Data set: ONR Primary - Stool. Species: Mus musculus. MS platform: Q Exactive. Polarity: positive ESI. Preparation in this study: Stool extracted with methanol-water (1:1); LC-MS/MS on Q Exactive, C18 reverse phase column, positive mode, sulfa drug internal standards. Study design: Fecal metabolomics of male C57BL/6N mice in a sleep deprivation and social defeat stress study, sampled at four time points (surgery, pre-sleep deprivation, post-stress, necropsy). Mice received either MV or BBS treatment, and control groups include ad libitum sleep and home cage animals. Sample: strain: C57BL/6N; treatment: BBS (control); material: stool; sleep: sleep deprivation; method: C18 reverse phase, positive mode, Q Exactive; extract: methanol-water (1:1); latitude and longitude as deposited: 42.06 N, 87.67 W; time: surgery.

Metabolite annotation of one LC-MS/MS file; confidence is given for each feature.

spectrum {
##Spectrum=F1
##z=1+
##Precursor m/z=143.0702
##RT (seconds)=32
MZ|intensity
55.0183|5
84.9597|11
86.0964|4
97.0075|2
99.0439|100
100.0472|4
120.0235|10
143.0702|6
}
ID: Ion formula C7H11O3+; adduct and structure open. May be an in-source fragment. Estimated probability 0.99.
Assigned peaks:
m/z 55.0183 C3H3O+ loss of C4H8O2
m/z 99.0439 C5H7O2+ loss of C2H4O
m/z 143.0702 C7H11O3+ precursor

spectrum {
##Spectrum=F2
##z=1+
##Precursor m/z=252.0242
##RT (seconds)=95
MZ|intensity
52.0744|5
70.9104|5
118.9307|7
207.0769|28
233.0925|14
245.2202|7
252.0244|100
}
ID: No confident match or formula.

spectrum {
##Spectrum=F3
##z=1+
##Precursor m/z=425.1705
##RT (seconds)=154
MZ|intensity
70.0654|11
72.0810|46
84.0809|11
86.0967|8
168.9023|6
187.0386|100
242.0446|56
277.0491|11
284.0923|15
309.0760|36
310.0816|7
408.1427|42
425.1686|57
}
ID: Ion formula C23H25N2O6+; adduct and structure open. Estimated probability 0.96.
Assigned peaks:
m/z 70.0654 C4H8N+
m/z 72.0810 C4H10N+
m/z 84.0809 C5H10N+
m/z 86.0967 C5H12N+
m/z 187.0386 C11H7O3+
m/z 242.0446 C13H8NO4+
m/z 277.0491 C17H9O4+
m/z 284.0923 C16H14NO4+
m/z 309.0760 C18H13O5+
m/z 408.1427 C23H22NO6+ loss of NH3
m/z 425.1686 C23H25N2O6+ precursor

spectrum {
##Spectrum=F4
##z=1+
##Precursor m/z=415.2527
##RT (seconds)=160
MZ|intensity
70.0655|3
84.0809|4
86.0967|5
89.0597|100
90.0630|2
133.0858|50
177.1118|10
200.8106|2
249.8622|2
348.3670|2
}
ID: Best structure, with high confidence: Nonaethylene glycol, OCCOCCOCCOCCOCCOCCOCCOCCOCCO (C18H38O10, [M+H]+). Estimated probability 0.91.
Assigned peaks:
m/z 89.0597 C4H9O2+ (piece *CCOCCO)
m/z 133.0858 C6H13O3+ (piece *CCOCCOCCO)
m/z 177.1118 C8H17O4+ (piece *CCOCCOCCOCCO)
Structure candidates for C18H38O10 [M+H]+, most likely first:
Nonaethylene glycol, OCCOCCOCCOCCOCCOCCOCCOCCOCCO, p=0.91
other, p=0.09

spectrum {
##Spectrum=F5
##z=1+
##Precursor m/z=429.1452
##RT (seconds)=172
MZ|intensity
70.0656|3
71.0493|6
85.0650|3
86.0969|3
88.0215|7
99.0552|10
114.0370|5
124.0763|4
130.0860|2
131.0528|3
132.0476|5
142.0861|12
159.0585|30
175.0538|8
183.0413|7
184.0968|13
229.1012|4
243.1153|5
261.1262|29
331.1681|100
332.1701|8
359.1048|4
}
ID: C15H30N2O8PS+; most likely C15H29N2O8PS as [M+H]+. No structure assigned. Likely class: Carboxylic acids and derivatives. Estimated probability 0.96.
Assigned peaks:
m/z 71.0493 C4H7O+
m/z 88.0215 C3H6NS+
m/z 99.0552 C4H7N2O+
m/z 114.0370 C5H8NS+
m/z 132.0476 C5H10NOS+
m/z 142.0861 C7H12NO2+
m/z 159.0585 C6H11N2OS+
m/z 183.0413 C5H12O5P+
m/z 184.0968 C9H14NO3+
m/z 261.1262 C11H21N2O3S+
m/z 331.1681 C15H27N2O4S+ loss of H3PO4
m/z 359.1048 C11H24N2O7PS+ loss of C4H6O
Structure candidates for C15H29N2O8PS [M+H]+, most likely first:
butanoyl-4'-phosphopantetheine, CCCC(=O)SCCNC(=O)CCNC(=O)C(O)C(C)(C)COP(=O)(O)O, p=0.48
other, p=0.52

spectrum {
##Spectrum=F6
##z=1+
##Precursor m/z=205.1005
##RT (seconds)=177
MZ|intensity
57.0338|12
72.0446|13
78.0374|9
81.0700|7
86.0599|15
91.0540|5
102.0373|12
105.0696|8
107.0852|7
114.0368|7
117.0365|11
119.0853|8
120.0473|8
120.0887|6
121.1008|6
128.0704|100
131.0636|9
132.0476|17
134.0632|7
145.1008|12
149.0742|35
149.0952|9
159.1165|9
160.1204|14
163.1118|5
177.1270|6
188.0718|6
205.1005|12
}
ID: C8H17N2O2S+; most likely C8H16N2O2S as [M+H]+. No structure assigned. Estimated probability 0.90.
Assigned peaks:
m/z 57.0338 C3H5O+
m/z 72.0446 C3H6NO+
m/z 78.0374 C2H8NS+
m/z 81.0700 C6H9+
m/z 86.0599 C4H8NO+
m/z 91.0540 C7H7+
m/z 102.0373 C4H8NS+
m/z 105.0696 C8H9+
m/z 107.0852 C8H11+ loss of H6N2O2S
m/z 114.0368 C5H8NS+ loss of C3H9NO2
m/z 117.0365 C5H9OS+ loss of C3H8N2O
m/z 120.0473 C4H10NOS+ loss of C4H7NO
m/z 128.0704 C6H10NO2+ loss of C2H7NS
m/z 131.0636 C5H11N2S+ loss of C3H6O2
m/z 132.0476 C5H10NOS+ loss of C3H7NO
m/z 134.0632 C5H12NOS+ loss of C3H5NO
m/z 149.0742 C5H13N2OS+ loss of C3H4O
m/z 205.1005 C8H17N2O2S+ precursor
Structure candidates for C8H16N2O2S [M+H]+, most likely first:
CCC(=O)NCCC(=O)NCCS (in silico), p=0.10
other, p=0.90

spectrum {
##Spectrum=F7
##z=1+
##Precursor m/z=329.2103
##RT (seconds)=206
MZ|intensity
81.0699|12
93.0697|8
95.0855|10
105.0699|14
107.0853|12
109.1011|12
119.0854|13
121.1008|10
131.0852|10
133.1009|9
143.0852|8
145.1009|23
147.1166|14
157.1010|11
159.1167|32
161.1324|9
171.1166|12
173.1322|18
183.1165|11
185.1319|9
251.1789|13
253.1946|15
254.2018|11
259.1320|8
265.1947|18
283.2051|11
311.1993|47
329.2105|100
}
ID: Ion formula C21H29O3+; adduct and structure open. Estimated probability 0.99.
Assigned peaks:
m/z 81.0699 C6H9+
m/z 93.0697 C7H9+
m/z 95.0855 C7H11+
m/z 105.0699 C8H9+
m/z 107.0853 C8H11+
m/z 109.1011 C8H13+
m/z 119.0854 C9H11+
m/z 121.1008 C9H13+
m/z 131.0852 C10H11+
m/z 133.1009 C10H13+
m/z 143.0852 C11H11+
m/z 145.1009 C11H13+
m/z 147.1166 C11H15+
m/z 157.1010 C12H13+
m/z 159.1167 C12H15+
m/z 161.1324 C12H17+
m/z 171.1166 C13H15+
m/z 173.1322 C13H17+
m/z 183.1165 C14H15+
m/z 185.1319 C14H17+
m/z 251.1789 C19H23+ loss of C2H6O3
m/z 253.1946 C19H25+ loss of C2H4O3
m/z 254.2018 C19H26+•
m/z 259.1320 C16H19O3+ loss of C5H10
m/z 265.1947 C20H25+ loss of CH2O2 + H2O
m/z 283.2051 C20H27O+ loss of CH2O2
m/z 311.1993 C21H27O2+ loss of H2O
m/z 329.2105 C21H29O3+ precursor

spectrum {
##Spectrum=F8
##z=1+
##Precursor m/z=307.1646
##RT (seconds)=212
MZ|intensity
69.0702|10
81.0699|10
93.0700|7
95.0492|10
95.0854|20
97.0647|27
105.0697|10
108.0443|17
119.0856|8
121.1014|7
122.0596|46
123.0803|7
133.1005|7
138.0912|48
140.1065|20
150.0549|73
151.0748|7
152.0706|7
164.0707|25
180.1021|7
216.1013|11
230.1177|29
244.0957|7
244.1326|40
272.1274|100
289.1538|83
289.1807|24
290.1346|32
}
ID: Ion formula C16H23N2O4+; adduct and structure open. Estimated probability 0.98.
Assigned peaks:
m/z 69.0702 C5H9+
m/z 81.0699 C6H9+
m/z 93.0700 C7H9+
m/z 95.0492 C6H7O+
m/z 95.0854 C7H11+
m/z 97.0647 C6H9O+
m/z 105.0697 C8H9+
m/z 108.0443 C6H6NO+
m/z 119.0856 C9H11+
m/z 121.1014 C9H13+
m/z 122.0596 C7H8NO+
m/z 123.0803 C8H11O+
m/z 133.1005 C10H13+
m/z 138.0912 C8H12NO+
m/z 140.1065 C8H14NO+
m/z 150.0549 C8H8NO2+
m/z 151.0748 C9H11O2+
m/z 152.0706 C8H10NO2+
m/z 164.0707 C9H10NO2+
m/z 180.1021 C10H14NO2+
m/z 216.1013 C13H14NO2+ loss of C3H9NO2
m/z 230.1177 C14H16NO2+ loss of C2H7NO2
m/z 244.0957 C14H14NO3+ loss of C2H9NO
m/z 244.1326 C15H18NO2+ loss of CH5NO2
m/z 272.1274 C16H18NO3+ loss of H2O + NH3
m/z 289.1538 C16H21N2O3+ loss of H2O

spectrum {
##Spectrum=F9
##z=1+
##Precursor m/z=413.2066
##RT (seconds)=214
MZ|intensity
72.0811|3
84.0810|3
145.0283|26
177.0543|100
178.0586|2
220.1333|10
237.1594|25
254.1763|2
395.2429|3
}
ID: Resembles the [M+H]+ spectrum of Diferuloyl putrescine (COc1cc(C=CC(=O)NCCCCNC(=O)C=Cc2ccc(O)c(OC)c2)ccc1O, m/z 441.2020); the precursor differs by -CO. 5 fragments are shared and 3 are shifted. Ion C23H29N2O5+, neutral C23H28N2O5. The scaffold is a hypothesis.
Assigned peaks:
m/z 145.0283 C9H5O2+
m/z 177.0543 C10H9O3+
m/z 220.1333 C13H18NO2+
m/z 237.1594 C13H21N2O2+

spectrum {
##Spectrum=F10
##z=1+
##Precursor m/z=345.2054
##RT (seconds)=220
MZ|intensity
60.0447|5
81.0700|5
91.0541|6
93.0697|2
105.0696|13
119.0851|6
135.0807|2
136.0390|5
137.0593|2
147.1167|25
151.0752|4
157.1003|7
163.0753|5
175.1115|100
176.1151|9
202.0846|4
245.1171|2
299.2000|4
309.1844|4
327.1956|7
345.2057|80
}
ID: Ion formula C21H29O4+; adduct and structure open. Estimated probability 1.00.
Assigned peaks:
m/z 81.0700 C6H9+
m/z 91.0541 C7H7+
m/z 105.0696 C8H9+
m/z 119.0851 C9H11+
m/z 147.1167 C11H15+
m/z 157.1003 C12H13+
m/z 163.0753 C10H11O2+
m/z 175.1115 C12H15O+
m/z 299.2000 C20H27O2+ loss of CH2O2
m/z 327.1956 C21H27O3+ loss of H2O
m/z 345.2057 C21H29O4+ precursor

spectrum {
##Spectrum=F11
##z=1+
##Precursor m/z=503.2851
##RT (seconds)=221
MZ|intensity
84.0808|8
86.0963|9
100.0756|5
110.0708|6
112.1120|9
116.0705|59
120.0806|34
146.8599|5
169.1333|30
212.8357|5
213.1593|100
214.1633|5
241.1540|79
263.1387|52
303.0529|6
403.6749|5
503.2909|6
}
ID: Ion formula C26H39N4O6+; adduct and structure open. Estimated probability 0.96.
Assigned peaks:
m/z 84.0808 C5H10N+
m/z 86.0963 C5H12N+
m/z 100.0756 C5H10NO+
m/z 110.0708 C5H8N3+
m/z 112.1120 C7H14N+
m/z 116.0705 C5H10NO2+
m/z 120.0806 C8H10N+
m/z 169.1333 C9H17N2O+
m/z 213.1593 C11H21N2O2+
m/z 241.1540 C12H21N2O3+
m/z 263.1387 C14H19N2O3+
m/z 503.2909 C26H39N4O6+ precursor

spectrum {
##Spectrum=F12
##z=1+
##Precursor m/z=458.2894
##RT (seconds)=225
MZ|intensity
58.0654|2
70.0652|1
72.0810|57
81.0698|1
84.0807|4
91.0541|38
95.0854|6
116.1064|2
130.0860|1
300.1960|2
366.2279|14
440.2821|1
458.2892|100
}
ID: Tentative composition C27H40NO5+. Estimated probability 0.82.
Assigned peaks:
m/z 72.0810 C4H10N+
m/z 84.0807 C5H10N+
m/z 91.0541 C7H7+
m/z 95.0854 C7H11+
m/z 366.2279 C20H32NO5+ loss of C7H8
m/z 458.2892 C27H40NO5+ precursor

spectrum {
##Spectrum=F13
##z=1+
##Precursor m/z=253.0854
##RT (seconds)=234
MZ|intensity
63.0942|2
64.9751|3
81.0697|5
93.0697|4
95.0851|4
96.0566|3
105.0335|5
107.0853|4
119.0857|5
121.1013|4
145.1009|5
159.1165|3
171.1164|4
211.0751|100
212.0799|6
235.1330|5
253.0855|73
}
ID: Ion formula C16H13O3+; adduct and structure open. Estimated probability 0.99.
Assigned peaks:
m/z 105.0335 C7H5O+
m/z 211.0751 C14H11O2+ loss of C2H2O
m/z 253.0855 C16H13O3+ precursor

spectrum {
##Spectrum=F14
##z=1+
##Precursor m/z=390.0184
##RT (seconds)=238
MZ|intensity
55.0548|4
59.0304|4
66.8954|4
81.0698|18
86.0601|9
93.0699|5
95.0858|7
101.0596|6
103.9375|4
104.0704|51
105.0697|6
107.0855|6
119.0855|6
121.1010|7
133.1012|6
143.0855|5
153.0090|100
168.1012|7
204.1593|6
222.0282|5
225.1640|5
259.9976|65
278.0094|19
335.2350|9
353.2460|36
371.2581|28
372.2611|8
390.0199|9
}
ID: C14H13N3NaO5S2+; most likely C14H13N3O5S2 as [M+Na]+. No structure assigned. Likely class: Benzothiazines. Estimated probability 0.95.
Assigned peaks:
m/z 81.0698 C6H9+
m/z 86.0601 C4H8NO+
m/z 93.0699 C7H9+
m/z 101.0596 C5H9O2+
m/z 105.0697 C8H9+
m/z 107.0855 C8H11+
m/z 119.0855 C9H11+
m/z 143.0855 C11H11+
m/z 153.0090 C4H6N2NaOS+
m/z 259.9976 C10H7NNaO4S+
m/z 278.0094 C10H9NNaO5S+
m/z 390.0199 C14H13N3NaO5S2+ precursor
Structure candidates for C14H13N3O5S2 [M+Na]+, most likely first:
5'-hydroxymethyl-5'-desmethylmeloxicam, CN1C(C(=O)Nc2ncc(CO)s2)=C(O)c2ccccc2S1(=O)=O, p=0.48
Cc1cnc(N(O)C(=O)C2=C(O)c3ccccc3S(=O)(=O)N2C)s1, p=0.07
Cc1cnc(NOC(=O)C2=C(O)c3ccccc3S(=O)(=O)N2C)s1, p=0.03
other, p=0.42

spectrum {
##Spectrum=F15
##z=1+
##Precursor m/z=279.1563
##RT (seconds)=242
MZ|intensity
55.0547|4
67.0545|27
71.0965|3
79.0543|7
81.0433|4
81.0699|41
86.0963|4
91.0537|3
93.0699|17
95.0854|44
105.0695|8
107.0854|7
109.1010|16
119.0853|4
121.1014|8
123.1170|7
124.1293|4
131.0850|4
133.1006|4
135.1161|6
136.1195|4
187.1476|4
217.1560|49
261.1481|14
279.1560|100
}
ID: C14H24NaO4+; most likely C14H24O4 as [M+Na]+. No structure assigned. Estimated probability 0.97.
Assigned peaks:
m/z 55.0547 C4H7+
m/z 67.0545 C5H7+
m/z 79.0543 C6H7+
m/z 81.0699 C6H9+
m/z 91.0537 C7H7+
m/z 93.0699 C7H9+
m/z 95.0854 C7H11+
m/z 105.0695 C8H9+
m/z 107.0854 C8H11+
m/z 109.1010 C8H13+
m/z 119.0853 C9H11+
m/z 121.1014 C9H13+
m/z 123.1170 C9H15+
m/z 131.0850 C10H11+
m/z 133.1006 C10H13+
m/z 135.1161 C10H15+
m/z 187.1476 C14H19+ loss of H5NaO4
m/z 217.1560 C13H22NaO+ loss of CH2O3
m/z 279.1560 C14H24NaO4+ precursor

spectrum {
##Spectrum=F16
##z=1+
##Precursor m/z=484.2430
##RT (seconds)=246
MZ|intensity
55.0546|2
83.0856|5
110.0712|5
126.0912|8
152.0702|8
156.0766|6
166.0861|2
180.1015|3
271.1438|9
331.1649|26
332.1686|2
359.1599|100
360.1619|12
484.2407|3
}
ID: Ion formula C26H34N3O6+; adduct and structure open. Estimated probability 0.98.
Assigned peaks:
m/z 83.0856 C6H11+
m/z 110.0712 C5H8N3+
m/z 126.0912 C7H12NO+
m/z 152.0702 C8H10NO2+
m/z 156.0766 C6H10N3O2+
m/z 271.1438 C16H19N2O2+
m/z 331.1649 C18H23N2O4+
m/z 359.1599 C19H23N2O5+
m/z 484.2407 C26H34N3O6+ precursor

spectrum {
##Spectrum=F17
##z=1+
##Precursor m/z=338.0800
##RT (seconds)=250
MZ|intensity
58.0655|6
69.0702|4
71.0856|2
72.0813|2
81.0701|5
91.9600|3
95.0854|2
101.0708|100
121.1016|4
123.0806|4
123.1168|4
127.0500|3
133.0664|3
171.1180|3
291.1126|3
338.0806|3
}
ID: Tentative composition C14H16N3O5S+. Estimated probability 0.59.
Assigned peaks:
m/z 58.0655 C3H8N+
m/z 81.0701 C6H9+
m/z 101.0708 C4H9N2O+
m/z 338.0806 C14H16N3O5S+ precursor
Structure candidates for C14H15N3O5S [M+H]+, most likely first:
CC1=CN(NC(=O)C2=C(O)c3ccccc3S(=O)(=O)N2C)CO1, p=0.39
other, p=0.61

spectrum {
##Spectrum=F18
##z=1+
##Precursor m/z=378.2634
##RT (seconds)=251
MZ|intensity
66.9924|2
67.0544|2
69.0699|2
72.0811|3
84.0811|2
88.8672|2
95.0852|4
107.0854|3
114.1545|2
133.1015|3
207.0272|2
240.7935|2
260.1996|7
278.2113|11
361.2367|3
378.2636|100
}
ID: Ion formula C22H36NO4+; adduct and structure open. Estimated probability 0.98.
Assigned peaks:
m/z 67.0544 C5H7+
m/z 69.0699 C5H9+
m/z 72.0811 C4H10N+
m/z 84.0811 C5H10N+
m/z 95.0852 C7H11+
m/z 107.0854 C8H11+
m/z 133.1015 C10H13+
m/z 260.1996 C17H26NO+
m/z 278.2113 C17H28NO2+
m/z 361.2367 C22H33O4+ loss of NH3
m/z 378.2636 C22H36NO4+ precursor

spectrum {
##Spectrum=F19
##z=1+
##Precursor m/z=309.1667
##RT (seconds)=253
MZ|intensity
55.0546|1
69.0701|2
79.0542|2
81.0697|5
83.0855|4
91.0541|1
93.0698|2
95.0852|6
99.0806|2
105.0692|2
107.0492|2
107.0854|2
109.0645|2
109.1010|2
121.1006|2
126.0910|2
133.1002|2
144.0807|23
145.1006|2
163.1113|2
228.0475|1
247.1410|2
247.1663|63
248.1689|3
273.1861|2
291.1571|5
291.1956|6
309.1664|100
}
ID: C15H26NaO5+; most likely C15H26O5 as [M+Na]+. No structure assigned. Estimated probability 0.93.
Assigned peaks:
m/z 81.0697 C6H9+
m/z 83.0855 C6H11+
m/z 95.0852 C7H11+
m/z 247.1663 C14H24NaO2+ loss of CH2O3
m/z 291.1571 C15H24NaO4+ loss of H2O
m/z 309.1664 C15H26NaO5+ precursor

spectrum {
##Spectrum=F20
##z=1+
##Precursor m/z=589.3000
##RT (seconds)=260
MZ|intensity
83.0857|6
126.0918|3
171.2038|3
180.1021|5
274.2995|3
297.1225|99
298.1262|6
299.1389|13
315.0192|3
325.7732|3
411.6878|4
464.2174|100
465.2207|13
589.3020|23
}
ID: C33H41N4O6+; most likely C33H40N4O6 as [M+H]+. No structure assigned. Estimated probability 0.95.
Assigned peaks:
m/z 83.0857 C6H11+
m/z 180.1021 C10H14NO2+
m/z 297.1225 C17H17N2O3+
m/z 299.1389 C17H19N2O3+
m/z 464.2174 C26H30N3O5+
m/z 589.3020 C33H41N4O6+ precursor
Structure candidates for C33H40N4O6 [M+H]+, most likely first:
CCC1=C(C)C(C=c2[nH]c(=Cc3[nH]c(CC4NC(=O)C(C)=C4CC)c(C)c3CCC(=O)O)c(CCC(=O)O)c2C)=NC1=O, p=0.43
other, p=0.57

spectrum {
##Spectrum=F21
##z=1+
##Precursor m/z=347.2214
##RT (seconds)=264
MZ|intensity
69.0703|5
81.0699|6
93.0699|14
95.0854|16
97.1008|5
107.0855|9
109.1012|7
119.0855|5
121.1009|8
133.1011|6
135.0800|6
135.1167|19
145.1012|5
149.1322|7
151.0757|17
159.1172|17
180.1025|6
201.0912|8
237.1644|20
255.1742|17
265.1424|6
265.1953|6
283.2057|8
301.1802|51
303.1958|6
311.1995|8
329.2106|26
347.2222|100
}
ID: Ion formula C21H31O4+; adduct and structure open. Estimated probability 1.00.
Assigned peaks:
m/z 69.0703 C5H9+
m/z 81.0699 C6H9+
m/z 93.0699 C7H9+
m/z 95.0854 C7H11+
m/z 97.1008 C7H13+
m/z 107.0855 C8H11+
m/z 109.1012 C8H13+
m/z 119.0855 C9H11+
m/z 121.1009 C9H13+
m/z 133.1011 C10H13+
m/z 135.0800 C9H11O+
m/z 135.1167 C10H15+
m/z 145.1012 C11H13+
m/z 149.1322 C11H17+
m/z 151.0757 C9H11O2+
m/z 159.1172 C12H15+
m/z 201.0912 C13H13O2+
m/z 237.1644 C18H21+
m/z 255.1742 C18H23O+ loss of C3H8O3
m/z 265.1424 C15H21O4+ loss of C6H10
m/z 265.1953 C20H25+ loss of CH6O4
m/z 283.2057 C20H27O+ loss of CH2O2 + H2O
m/z 301.1802 C19H25O3+ loss of C2H6O
m/z 303.1958 C19H27O3+ loss of C2H4O
m/z 311.1995 C21H27O2+ loss of 2 H2O
m/z 329.2106 C21H29O3+ loss of H2O
m/z 347.2222 C21H31O4+ precursor

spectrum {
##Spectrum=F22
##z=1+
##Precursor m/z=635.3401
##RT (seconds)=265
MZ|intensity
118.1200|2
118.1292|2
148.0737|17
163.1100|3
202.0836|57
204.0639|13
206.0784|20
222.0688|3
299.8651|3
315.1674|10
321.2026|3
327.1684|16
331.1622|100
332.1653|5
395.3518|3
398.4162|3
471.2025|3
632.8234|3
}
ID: Unassigned.
